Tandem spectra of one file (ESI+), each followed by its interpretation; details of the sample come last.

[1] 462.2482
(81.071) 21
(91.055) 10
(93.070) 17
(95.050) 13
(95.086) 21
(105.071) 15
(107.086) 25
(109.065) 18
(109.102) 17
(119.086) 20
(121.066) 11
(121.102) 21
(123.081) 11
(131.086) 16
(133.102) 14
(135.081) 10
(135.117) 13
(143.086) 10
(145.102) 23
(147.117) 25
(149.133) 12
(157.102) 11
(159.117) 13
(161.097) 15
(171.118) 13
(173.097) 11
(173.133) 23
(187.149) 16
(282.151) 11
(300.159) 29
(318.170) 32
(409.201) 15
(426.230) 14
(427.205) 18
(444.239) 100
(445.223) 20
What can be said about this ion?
Not annotated. RT 8.9 min.

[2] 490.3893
(81.070) 3
(93.070) 5 [C7H9+]
(110.097) 100 [C7H12N+]
(472.379) 22 [C30H50NO3+ loss of H2O]
(490.390) 42 [C30H52NO4+ (precursor)]
Which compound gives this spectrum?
The ion is C30H52NO4+. RT 8.9 min.

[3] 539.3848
(81.070) 4 [C6H9+]
(83.050) 3 [C5H7O+]
(93.070) 5 [C7H9+]
(95.049) 5 [C6H7O+]
(95.086) 5 [C7H11+]
(97.065) 3 [C6H9O+]
(105.070) 5 [C8H9+]
(107.086) 7 [C8H11+]
(109.066) 4 [C7H9O+]
(109.102) 4 [C8H13+]
(111.044) 3 [C6H7O2+]
(111.081) 5 [C7H11O+]
(119.086) 4 [C9H11+]
(121.065) 3 [C8H9O+]
(121.101) 4 [C9H13+]
(123.081) 4 [C8H11O+]
(129.070) 3 [C10H9+]
(131.086) 4 [C10H11+]
(135.117) 5 [C10H15+]
(145.101) 4
(147.080) 3 [C10H11O+]
(149.096) 3 [C10H13O+]
(151.076) 4 [C9H11O2+]
(155.086) 3 [C12H11+]
(159.081) 4 [C11H11O+]
(159.117) 5 [C12H15+]
(161.097) 4 [C11H13O+]
(163.075) 4 [C10H11O2+]
(171.117) 3 [C13H15+]
(173.133) 4 [C13H17+]
(207.138) 4
(219.138) 3
(225.128) 3 [C16H17O+]
(503.365) 3 [C33H47N2O2+ loss of 2 H2O]
(521.375) 11 [C33H49N2O3+ loss of H2O]
(539.384) 100 [C33H51N2O4+ (precursor)]
Annotation?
Best ion formula, uncertain: C33H51N2O4+. RT 9.0 min.

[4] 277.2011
(79.055) 10 [C6H7+]
(81.071) 11 [C6H9+]
(93.070) 14 [C7H9+]
(95.086) 13 [C7H11+]
(105.070) 22 [C8H9+]
(107.086) 23 [C8H11+]
(109.102) 11 [C8H13+]
(119.086) 11 [C9H11+]
(121.101) 16 [C9H13+]
(131.086) 21 [C10H11+]
(133.101) 12
(135.081) 9 [C9H11O+]
(143.085) 9 [C11H11+]
(145.101) 13
(147.117) 10 [C11H15+]
(149.096) 14 [C10H13O+]
(157.101) 14
(159.117) 13 [C12H15+]
(161.096) 10 [C11H13O+]
(171.117) 12
(171.138) 100 [C10H19O2+]
(173.133) 11 [C13H17+]
(175.112) 10 [C12H15O+]
(189.091) 9
(189.128) 10 [C13H17O+ loss of CH12O4]
(199.112) 12
(203.107) 12
(213.164) 11
(217.123) 26
(217.158) 10
(219.102) 20
(231.138) 30
(231.174) 13
(235.169) 8
(259.131) 18
(259.171) 27
What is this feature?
Ion C14H29O5+, likely [M+H]+ of C14H28O5; structure open. RT 9.1 min.
Ranked candidates for C14H28O5 [M+H]+: 2-[2-(2-hydroxyethoxy)ethoxy]ethyl octanoate, CCCCCCCC(=O)OCCOCCOCCO, p=18%; none of these, p=82%

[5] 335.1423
(81.071) 16 [C6H9+]
(93.071) 14 [C7H9+]
(95.086) 18 [C7H11+]
(107.086) 22 [C8H11+]
(109.065) 12 [C7H9O+]
(109.102) 17 [C8H13+]
(111.081) 13 [C7H11O+]
(119.086) 22 [C9H11+]
(121.065) 12 [C8H9O+]
(121.101) 18 [C9H13+]
(123.081) 12 [C8H11O+]
(133.101) 15
(135.081) 12 [C9H11O+]
(139.076) 16 [C8H11O2+]
(145.101) 14
(147.117) 17 [C11H15+]
(159.117) 16 [C12H15+]
(161.096) 14 [C11H13O+]
(175.112) 14 [C12H15O+]
(187.113) 11 [C13H15O+]
(235.090) 93 [C12H15N2OS+]
(257.112) 12 [C15H17N2S+ loss of C2H6O3]
(257.154) 14 [C17H21O2+ loss of H2N2OS]
(262.090) 72 [C14H16NO2S+ loss of C3H7NO]
(271.170) 14
(275.121) 100 [C15H19N2OS+ loss of C2H4O2]
(279.080) 25 [C13H15N2O3S+ loss of C4H8]
(286.090) 40 [C16H16NO2S+ loss of CH7NO]
(289.180) 17
(299.165) 14
(299.201) 16
(317.132) 73 [C17H21N2O2S+ loss of H2O]
(317.174) 28
(317.212) 22
(318.178) 12
(335.142) 22 [C17H23N2O3S+ (precursor)]
Best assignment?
Formula only (level 4): C17H22N2O3S, [M+H]+. RT 9.2 min.

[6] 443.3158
(79.055) 29 [C6H7+]
(81.071) 54 [C6H9+]
(83.086) 40 [C6H11+]
(91.055) 30 [C7H7+]
(93.071) 67 [C7H9+]
(95.050) 37 [C6H7O+]
(95.086) 53 [C7H11+]
(97.065) 34 [C6H9O+]
(105.070) 63 [C8H9+]
(107.086) 100 [C8H11+]
(109.065) 40 [C7H9O+]
(109.101) 59 [C8H13+]
(119.086) 58 [C9H11+]
(121.065) 31 [C8H9O+]
(121.102) 54 [C9H13+]
(123.081) 36 [C8H11O+]
(131.086) 35 [C10H11+]
(133.101) 59
(135.080) 37 [C9H11O+]
(135.117) 42 [C10H15+]
(145.101) 51
(147.117) 37 [C11H15+]
(149.096) 29 [C10H13O+]
(151.075) 31 [C9H11O2+]
(157.101) 41 [C12H13+]
(159.081) 29 [C11H11O+]
(159.117) 44 [C12H15+]
(161.096) 34 [C11H13O+]
(169.102) 29 [C13H13+]
(171.117) 50 [C13H15+]
(173.097) 34 [C12H13O+]
(173.133) 32 [C13H17+]
(263.163) 32
(343.228) 60 [C22H31O3+]
(355.227) 73 [C23H31O3+ loss of C5H12O]
(425.308) 100
What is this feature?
The ion is C28H43O4+. RT 9.3 min.

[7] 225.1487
(79.055) 6 [C6H7+]
(81.071) 11 [C6H9+]
(83.050) 9 [C5H7O+]
(91.055) 6 [C7H7+]
(93.070) 9 [C7H9+]
(95.086) 13 [C7H11+]
(99.045) 18
(105.070) 13 [C8H9+]
(107.086) 35 [C8H11+]
(109.029) 6
(109.065) 10 [C7H9O+]
(109.102) 15 [C8H13+]
(119.086) 23 [C9H11+]
(121.102) 22 [C9H13+]
(123.081) 30 [C8H11O+]
(123.117) 9 [C9H15+]
(125.096) 16 [C8H13O+]
(127.112) 6
(133.101) 10
(135.081) 6 [C9H11O+ loss of C4H10O2]
(135.117) 6 [C10H15+ loss of C3H6O3]
(137.096) 12 [C9H13O+ loss of C4H8O2]
(145.101) 7
(147.117) 30 [C11H15+ loss of C2H6O3]
(149.096) 17 [C10H13O+ loss of C3H8O2]
(149.133) 10 [C11H17+ loss of C2H4O3]
(151.076) 8
(161.133) 12 [C12H17+ loss of CH2O2 + H2O]
(163.112) 18 [C11H15O+ loss of C2H6O2]
(165.128) 28
(171.117) 9 [C13H15+ loss of 3 H2O]
(183.117) 6
(189.128) 46 [C13H17O+ loss of 2 H2O]
(189.163) 8
(207.138) 100 [C13H19O2+ loss of H2O]
(225.149) 45 [C13H21O3+ (precursor)]
Which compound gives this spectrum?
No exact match. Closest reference: FA 18:2;O3 ([M+H-2H2O]+ 293.2111), shifted by -68.0626 (-C5H8). Ion formula C13H21O3+. Treat the relationship as a lead only. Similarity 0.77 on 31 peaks. RT 9.5 min.

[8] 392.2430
(81.071) 8 [C6H9+]
(89.060) 39
(91.055) 8 [C7H7+]
(93.071) 14 [C7H9+]
(95.050) 9 [C6H7O+]
(95.086) 9 [C7H11+]
(105.070) 100 [C8H9+]
(107.086) 11 [C8H11+]
(109.065) 8 [C7H9O+]
(109.102) 11 [C8H13+]
(119.086) 11 [C9H11+]
(121.065) 59 [C8H9O+]
(121.102) 8 [C9H13+]
(131.086) 9 [C10H11+]
(133.086) 19
(133.101) 9
(135.081) 7 [C9H11O+]
(145.102) 10
(147.081) 10 [C10H11O+]
(149.023) 28 [C8H5O3+]
(149.097) 8 [C10H13O+]
(150.027) 14
(159.117) 8 [C12H15+]
(165.091) 33 [C10H13O2+]
(197.133) 7 [C15H17+]
(209.117) 7 [C12H17O3+]
(271.154) 92
(311.201) 11 [C21H27O2+ loss of CH7NO3]
(315.195) 8
(329.211) 7 [C21H29O3+ loss of CH5NO2]
(339.196) 11 [C22H27O3+ loss of 2 H2O + NH3]
(343.192) 7 [C21H27O4+ loss of CH7NO]
(357.169) 7
(357.207) 23 [C22H29O4+ loss of H2O + NH3]
(375.178) 10
(375.217) 31 [C22H31O5+ loss of NH3]
Identity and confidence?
Ion C22H34NO5+, likely [M+NH4]+ of C22H30O5; structure open. RT 9.7 min.

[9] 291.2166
(81.070) 15 [C6H9+]
(93.070) 13 [C7H9+]
(95.086) 17 [C7H11+]
(105.070) 11 [C8H9+]
(107.086) 15 [C8H11+]
(109.065) 11 [C7H9O+]
(109.102) 14 [C8H13+]
(119.086) 16 [C9H11+]
(121.102) 15 [C9H13+]
(123.081) 11 [C8H11O+]
(123.117) 13 [C9H15+]
(133.102) 15
(135.081) 14 [C9H11O+]
(145.101) 12
(147.117) 10 [C11H15+]
(149.024) 16
(149.096) 10 [C10H13O+]
(157.101) 13 [C12H13+]
(159.117) 12 [C12H15+]
(161.096) 13
(171.117) 15
(173.133) 11 [C13H17+]
(175.112) 13 [C12H15O+]
(177.091) 17
(185.133) 11
(185.154) 100 [C11H21O2+]
(189.128) 10 [C13H17O+]
(213.127) 12
(215.144) 11
(217.122) 12
(231.138) 17
(233.154) 15
(245.154) 14
(245.190) 15
(273.149) 15
(273.185) 47
Annotation?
Ion C15H31O5+, likely [M+H]+ of C15H30O5; structure open. RT 9.7 min.
Ranked candidates for C15H30O5 [M+H]+: 2-[2-(2-hydroxyethoxy)ethoxy]ethyl nonanoate, CCCCCCCCC(=O)OCCOCCOCCO, p=16%; none of these, p=84%

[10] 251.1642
(81.071) 4 [C6H9+]
(85.065) 4
(93.070) 4 [C7H9+]
(95.050) 4
(95.086) 8 [C7H11+]
(97.065) 3 [C6H9O+]
(105.070) 3 [C8H9+]
(107.086) 5 [C8H11+]
(109.102) 5 [C8H13+]
(119.086) 3 [C9H11+]
(121.101) 6 [C9H13+]
(123.081) 5 [C8H11O+]
(131.085) 5 [C10H11+]
(133.101) 5
(135.081) 4 [C9H11O+]
(135.117) 4 [C10H15+]
(139.039) 13
(145.102) 5
(147.117) 3 [C11H15+]
(149.096) 4 [C10H13O+]
(155.085) 3
(159.117) 5 [C12H15+ loss of C3H8O3]
(161.133) 3 [C12H17+ loss of C3H6O3]
(173.133) 6 [C13H17+ loss of C2H6O3]
(177.091) 4 [C11H13O2+ loss of C4H10O]
(177.128) 4 [C12H17O+ loss of C3H6O2]
(191.107) 3 [C12H15O2+ loss of C3H8O]
(191.143) 6 [C13H19O+ loss of C2H4O2]
(195.102) 68 [C11H15O3+ loss of C4H8]
(215.143) 6
(219.138) 6
(221.037) 3
(233.155) 6 [C15H21O2+ loss of H2O]
(233.190) 4
(236.060) 5
(251.164) 100 [C15H23O3+ (precursor)]
What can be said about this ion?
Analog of alpha-Cyperone (C=C(C)C1C=C2C(C)C(=O)CCC2(C)CC1); mass difference +31.9898, +O2. That gives C15H22O3 ([M+H]+). The scaffold is a hypothesis. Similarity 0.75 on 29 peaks. RT 9.7 min.

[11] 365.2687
(81.070) 32 [C6H9+]
(93.070) 28 [C7H9+]
(95.086) 44 [C7H11+]
(97.102) 100 [C7H13+]
(105.070) 32 [C8H9+]
(107.086) 31 [C8H11+]
(109.065) 20 [C7H9O+]
(109.102) 42 [C8H13+]
(119.086) 38 [C9H11+]
(121.101) 32 [C9H13+]
(125.096) 22 [C8H13O+]
(131.086) 48 [C10H11+]
(133.101) 30
(135.081) 17 [C9H11O+]
(135.117) 15 [C10H15+]
(137.096) 17 [C9H13O+]
(143.086) 18 [C11H11+]
(145.101) 31
(147.117) 15 [C11H15+]
(157.101) 25 [C12H13+]
(159.117) 39 [C12H15+]
(161.133) 41 [C12H17+]
(171.117) 27 [C13H15+]
(173.133) 61 [C13H17+]
(175.148) 17 [C13H19+]
(183.117) 15 [C14H15+]
(185.133) 34 [C14H17+]
(187.148) 19 [C14H19+]
(191.143) 16 [C13H19O+]
(203.143) 16 [C14H19O+]
(209.117) 25 [C12H17O3+]
(213.128) 16
(265.159) 19
(299.237) 20 [C21H31O+ loss of CH6O3]
(311.237) 20
(329.248) 37 [C22H33O2+ loss of 2 H2O]
What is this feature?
The ion is C22H37O4+. RT 9.9 min.

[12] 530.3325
(79.055) 40 [C6H7+]
(81.071) 52 [C6H9+]
(91.055) 65 [C7H7+]
(93.070) 66 [C7H9+]
(95.050) 35 [C6H7O+]
(95.086) 62 [C7H11+]
(97.065) 25 [C6H9O+]
(105.070) 69 [C8H9+]
(107.086) 48 [C8H11+]
(109.065) 26 [C7H9O+]
(109.101) 49 [C8H13+]
(117.070) 27 [C9H9+]
(119.086) 77 [C9H11+]
(121.101) 76 [C9H13+]
(123.081) 22 [C8H11O+]
(123.117) 24 [C9H15+]
(131.086) 31 [C10H11+]
(133.101) 74
(135.117) 40 [C10H15+]
(145.102) 54
(147.117) 79 [C11H15+]
(149.097) 30 [C10H13O+]
(149.133) 38 [C11H17+]
(157.101) 37 [C12H13+]
(159.117) 53 [C12H15+]
(161.133) 98 [C12H17+]
(163.112) 27 [C11H15O+]
(163.148) 22 [C12H19+]
(171.117) 53 [C13H15+]
(173.133) 47 [C13H17+]
(175.112) 25 [C12H15O+]
(175.148) 67 [C13H19+]
(185.133) 35 [C14H17+]
(199.148) 29 [C15H19+]
(241.195) 100 [C18H25+]
(259.206) 93
What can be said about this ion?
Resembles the [M+NH4]+ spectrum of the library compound (C=C1C(OC2OC(CO)C(O)C(O)C2O)CC2C(C)(C)C(O)CCC2(C)C1CCC(C)=CCO, m/z 502.3374); the precursor differs by +CO. Likely C27H44O9, observed as [M+NH4]+. The scaffold is a hypothesis. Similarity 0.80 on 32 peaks. RT 9.9 min.

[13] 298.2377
(81.070) 66 [C6H9+]
(83.086) 24 [C6H11+]
(93.070) 22 [C7H9+]
(95.086) 62 [C7H11+]
(97.102) 39 [C7H13+]
(105.070) 38 [C8H9+]
(107.086) 39 [C8H11+]
(109.102) 69 [C8H13+]
(117.070) 35 [C9H9+]
(119.086) 46 [C9H11+]
(121.102) 36 [C9H13+]
(123.117) 48 [C9H15+]
(129.070) 22 [C10H9+]
(133.065) 21 [C9H9O+]
(133.102) 21
(135.117) 23 [C10H15+]
(145.101) 29
(147.117) 30 [C11H15+]
(157.123) 31 [C9H17O2+]
(161.060) 38
(161.133) 27 [C12H17+]
(171.117) 53
(196.206) 71 [C13H26N+]
(199.112) 42
(217.122) 54
(217.195) 74 [C16H25+ loss of CH7NO3]
(221.191) 23 [C15H25O+ loss of C2H7NO2]
(235.206) 37 [C16H27O+ loss of CH5NO2]
(238.216) 59
(239.238) 22 [C16H31O+ loss of CHNO2]
(245.191) 28 [C17H25O+ loss of 2 H2O + NH3]
(256.228) 64 [C15H30NO2+ loss of C2H2O]
(263.201) 100 [C17H27O2+ loss of H2O + NH3]
(280.228) 53 [C17H30NO2+ loss of H2O]
(281.211) 85 [C17H29O3+ loss of NH3]
(298.239) 46 [C17H32NO3+ (precursor)]
What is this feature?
The ion is C17H32NO3+. RT 10.1 min.

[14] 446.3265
(81.071) 73 [C6H9+]
(93.070) 22 [C7H9+]
(95.050) 17 [C6H7O+]
(95.086) 32 [C7H11+]
(97.065) 16 [C6H9O+]
(98.097) 100 [C6H12N+]
(99.081) 76 [C6H11O+]
(105.070) 20 [C8H9+]
(107.049) 19 [C7H7O+]
(107.086) 34 [C8H11+]
(109.065) 14 [C7H9O+]
(109.102) 46 [C8H13+]
(119.086) 17 [C9H11+]
(121.102) 26 [C9H13+]
(123.081) 17 [C8H11O+]
(131.086) 13 [C10H11+]
(133.102) 29
(135.081) 14 [C9H11O+]
(135.117) 24 [C10H15+]
(145.101) 23
(147.081) 13 [C10H11O+]
(147.117) 16 [C11H15+]
(149.096) 13 [C10H13O+]
(157.101) 18 [C12H13+]
(161.096) 14 [C11H13O+]
(171.117) 16 [C13H15+]
(210.150) 16 [C12H20NO2+]
(228.160) 15 [C12H22NO3+]
(313.214) 15
(317.211) 45
(334.238) 24 [C20H32NO3+]
(411.295) 48
(428.318) 44 [C27H42NO3+ loss of H2O]
(429.214) 22
(429.307) 31
(446.330) 65 [C27H44NO4+ (precursor)]
Best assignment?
The ion is C27H44NO4+. RT 10.1 min.

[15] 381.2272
(81.071) 29 [C6H9+]
(83.050) 17 [C5H7O+]
(91.055) 17 [C7H7+]
(93.071) 20 [C7H9+]
(95.050) 23 [C6H7O+]
(95.086) 31 [C7H11+]
(105.070) 26 [C8H9+]
(107.086) 36 [C8H11+]
(109.065) 22 [C7H9O+]
(109.102) 54 [C8H13+]
(111.045) 14 [C6H7O2+]
(119.086) 29 [C9H11+]
(121.065) 15 [C8H9O+]
(121.101) 32 [C9H13+]
(123.117) 14 [C9H15+]
(133.101) 25
(135.081) 20 [C9H11O+]
(135.117) 35 [C10H15+]
(137.096) 28 [C9H13O+]
(145.101) 28
(147.117) 19 [C11H15+]
(149.097) 17 [C10H13O+]
(151.112) 14 [C10H15O+]
(157.101) 17 [C12H13+]
(159.117) 20 [C12H15+]
(163.112) 45 [C11H15O+]
(171.117) 15 [C13H15+]
(173.097) 16 [C12H13O+]
(173.132) 16
(175.112) 14 [C12H15O+]
(183.118) 16 [C14H15+]
(209.118) 44 [C12H17O3+]
(237.111) 63
(261.221) 100 [C18H29O+]
(335.260) 30
(363.233) 13
What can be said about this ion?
The ion is C21H33O6+. RT 10.2 min.

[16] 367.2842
(81.070) 15 [C6H9+]
(85.102) 100 [C6H13+]
(93.070) 16 [C7H9+]
(95.050) 10 [C6H7O+]
(95.086) 26 [C7H11+]
(105.070) 20 [C8H9+]
(107.086) 27 [C8H11+]
(109.065) 10 [C7H9O+]
(109.102) 33 [C8H13+]
(119.086) 33 [C9H11+]
(121.101) 25 [C9H13+]
(131.086) 10 [C10H11+]
(133.101) 27
(135.081) 11 [C9H11O+]
(135.117) 14 [C10H15+]
(143.086) 10 [C11H11+]
(145.101) 25
(147.117) 11 [C11H15+]
(157.101) 18 [C12H13+]
(159.117) 26 [C12H15+]
(161.132) 10 [C12H17+]
(171.117) 16 [C13H15+]
(173.133) 24 [C13H17+]
(175.148) 25 [C13H19+]
(185.133) 16 [C14H17+]
(187.148) 27 [C14H19+]
(193.159) 12 [C13H21O+]
(197.133) 12 [C15H17+]
(199.149) 18 [C15H19+]
(201.164) 13 [C15H21+]
(211.148) 11
(215.143) 12
(283.242) 10 [C21H31+ loss of CH8O4]
(301.253) 44 [C21H33O+ loss of CH6O3]
(313.252) 25
(331.264) 22 [C22H35O2+ loss of 2 H2O]
What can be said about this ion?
The ion is C22H39O4+. RT 10.2 min.

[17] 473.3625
(81.071) 8 [C6H9+]
(83.086) 4 [C6H11+]
(93.070) 8 [C7H9+]
(95.050) 4 [C6H7O+]
(95.086) 9 [C7H11+]
(97.065) 3 [C6H9O+]
(97.102) 7 [C7H13+]
(105.070) 6 [C8H9+]
(107.086) 12 [C8H11+]
(109.102) 10 [C8H13+]
(111.081) 4 [C7H11O+]
(119.086) 6 [C9H11+]
(121.065) 4 [C8H9O+]
(121.101) 8 [C9H13+]
(123.117) 6 [C9H15+]
(133.102) 6
(135.081) 4 [C9H11O+]
(135.117) 6 [C10H15+]
(145.101) 6
(147.117) 5 [C11H15+]
(149.132) 4 [C11H17+]
(151.076) 6 [C9H11O2+]
(157.101) 4 [C12H13+]
(159.117) 5 [C12H15+]
(161.097) 4 [C11H13O+]
(171.117) 5 [C13H15+]
(173.097) 4 [C12H13O+]
(173.133) 4 [C13H17+]
(175.112) 4 [C12H15O+]
(221.115) 4
(223.131) 4
(259.170) 4 [C17H23O2+]
(277.180) 26 [C17H25O3+]
(437.350) 4
(455.356) 12
(473.364) 100 [C30H49O4+ (precursor)]
Which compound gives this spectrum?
The ion is C30H49O4+. RT 10.2 min.

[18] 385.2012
(79.055) 41 [C6H7+]
(81.071) 58 [C6H9+]
(85.065) 30 [C5H9O+]
(91.055) 38 [C7H7+]
(93.070) 58 [C7H9+]
(95.050) 47 [C6H7O+]
(95.086) 63 [C7H11+]
(105.070) 75 [C8H9+]
(107.086) 75 [C8H11+]
(109.065) 41 [C7H9O+]
(109.102) 70 [C8H13+]
(119.086) 71 [C9H11+]
(121.065) 91 [C8H9O+]
(121.101) 58 [C9H13+]
(123.081) 34 [C8H11O+]
(131.086) 36 [C10H11+]
(133.101) 56
(135.081) 46 [C9H11O+]
(135.117) 30 [C10H15+]
(143.086) 32 [C11H11+]
(145.065) 40 [C10H9O+]
(145.101) 60
(147.081) 100 [C10H11O+]
(147.117) 34 [C11H15+]
(149.097) 42 [C10H13O+]
(157.101) 43 [C12H13+]
(159.117) 37 [C12H15+]
(161.096) 43 [C11H13O+]
(171.116) 39
(173.097) 30 [C12H13O+]
(173.133) 30 [C13H17+]
(175.111) 42 [C12H15O+]
(195.117) 30 [C15H15+]
(197.133) 30 [C15H17+]
(367.227) 64
(385.197) 51
Identity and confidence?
The ion is C23H29O5+. RT 10.3 min.

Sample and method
Source given for the study: environmental samples
MS platform: Q Exactive
Preparation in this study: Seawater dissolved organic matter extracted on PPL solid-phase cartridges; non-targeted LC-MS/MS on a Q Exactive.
Extract: PPL solid-phase extraction
Material: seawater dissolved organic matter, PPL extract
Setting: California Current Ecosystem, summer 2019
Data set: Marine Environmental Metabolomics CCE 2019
